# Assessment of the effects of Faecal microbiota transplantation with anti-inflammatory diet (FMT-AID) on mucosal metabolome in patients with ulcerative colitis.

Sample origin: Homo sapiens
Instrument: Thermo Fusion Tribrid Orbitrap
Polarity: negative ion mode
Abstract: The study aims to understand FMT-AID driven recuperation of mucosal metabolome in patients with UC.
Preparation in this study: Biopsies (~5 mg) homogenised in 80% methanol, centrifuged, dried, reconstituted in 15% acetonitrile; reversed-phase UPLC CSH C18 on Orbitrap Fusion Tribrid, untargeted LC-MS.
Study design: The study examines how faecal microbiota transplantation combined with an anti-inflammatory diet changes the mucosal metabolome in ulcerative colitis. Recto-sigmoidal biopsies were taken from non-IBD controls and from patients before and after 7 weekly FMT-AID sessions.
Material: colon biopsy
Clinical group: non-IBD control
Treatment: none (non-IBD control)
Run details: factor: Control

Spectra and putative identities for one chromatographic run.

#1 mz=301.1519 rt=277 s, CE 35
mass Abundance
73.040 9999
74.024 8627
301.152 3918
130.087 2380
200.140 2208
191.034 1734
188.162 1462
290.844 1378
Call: Ion formula probably C12H21N4O5-.
Assigned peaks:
- m/z 73.040 C2H5N2O-
- m/z 74.024 C2H4NO2-
- m/z 130.087 C6H12NO2-
- m/z 200.140 C9H18N3O2-
- m/z 301.152 precursor

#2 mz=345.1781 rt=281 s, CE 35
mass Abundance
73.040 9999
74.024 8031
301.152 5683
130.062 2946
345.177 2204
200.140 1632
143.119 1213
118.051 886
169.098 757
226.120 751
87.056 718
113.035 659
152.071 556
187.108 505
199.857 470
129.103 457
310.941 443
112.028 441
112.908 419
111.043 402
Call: Ion C14H25N4O6-, likely [M-H]- of C14H26N4O6; structure open.
Assigned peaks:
- m/z 73.040 C2H5N2O-
- m/z 74.024 C2H4NO2-
- m/z 87.056 C3H7N2O-
- m/z 113.035 C4H5N2O2-
- m/z 118.051 C4H8NO3-
- m/z 129.103 C6H13N2O-
- m/z 130.062 C4H8N3O2-
- m/z 143.119 C7H15N2O-
- m/z 152.071 C8H10NO2-
- m/z 169.098 C8H13N2O2-
- m/z 187.108 C8H15N2O3-
- m/z 200.140 C9H18N3O2-
- m/z 226.120 C10H16N3O3-
- m/z 301.152 C12H21N4O5-
- m/z 345.177 precursor

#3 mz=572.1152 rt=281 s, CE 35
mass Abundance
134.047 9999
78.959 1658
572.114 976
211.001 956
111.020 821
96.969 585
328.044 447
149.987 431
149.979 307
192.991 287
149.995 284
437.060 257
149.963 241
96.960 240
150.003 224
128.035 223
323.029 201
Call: Ion C19H23N7O12P-, likely [M-H]- of C19H24N7O12P; structure open.
Assigned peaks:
- m/z 78.959 O3P-
- m/z 96.969 H2O4P-
- m/z 111.020 C4H3N2O2-
- m/z 134.047 C5H4N5-
- m/z 211.001 C5H8O7P-
- m/z 328.044 C10H11N5O6P-
- m/z 572.114 precursor
Candidates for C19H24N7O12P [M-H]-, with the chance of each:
- Nc1ncnc2c1ncn2C1OC(CO)C(OP(=O)(O)OCC2OC(n3ccc(=O)[nH]c3=O)C(O)C2O)C1O: 48%
- Uridylyladenosine, Nc1ncnc2c1ncn2C1OC(COP(=O)(O)OC2C(CO)OC(n3ccc(=O)[nH]c3=O)C2O)C(O)C1O: 15%
- Nc1ncnc2c1ncn2C1OC(CO)C(O)C1OP(=O)(O)OCC1OC(n2ccc(=O)[nH]c2=O)C(O)C1O: 7%
- Nc1ncnc2c1ncn2C1OC(COP(=O)(O)OC2C(O)C(CO)OC2n2ccc(O)nc2=O)C(O)C1O: 5%
- something else: 25%

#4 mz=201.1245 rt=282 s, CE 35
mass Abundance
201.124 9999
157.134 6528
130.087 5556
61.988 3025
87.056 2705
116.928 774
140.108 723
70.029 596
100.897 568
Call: Level 2: Ala-Leu | C9H18N2O3 | [M-H]- | CC(C)CC(NC(=O)C(C)N)C(=O)O The spectrum does not separate it from Ala-Ile (CCC(C)C(N=C(O)C(C)N)C(=O)O).
Assigned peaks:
- m/z 70.029 C3H4NO-
- m/z 87.056 C3H7N2O-
- m/z 130.087 C6H12NO2-
- m/z 140.108 C8H14NO-
- m/z 157.134 C8H17N2O-
- m/z 201.124 precursor

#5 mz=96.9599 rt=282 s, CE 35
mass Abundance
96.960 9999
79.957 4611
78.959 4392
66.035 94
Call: Unassigned.
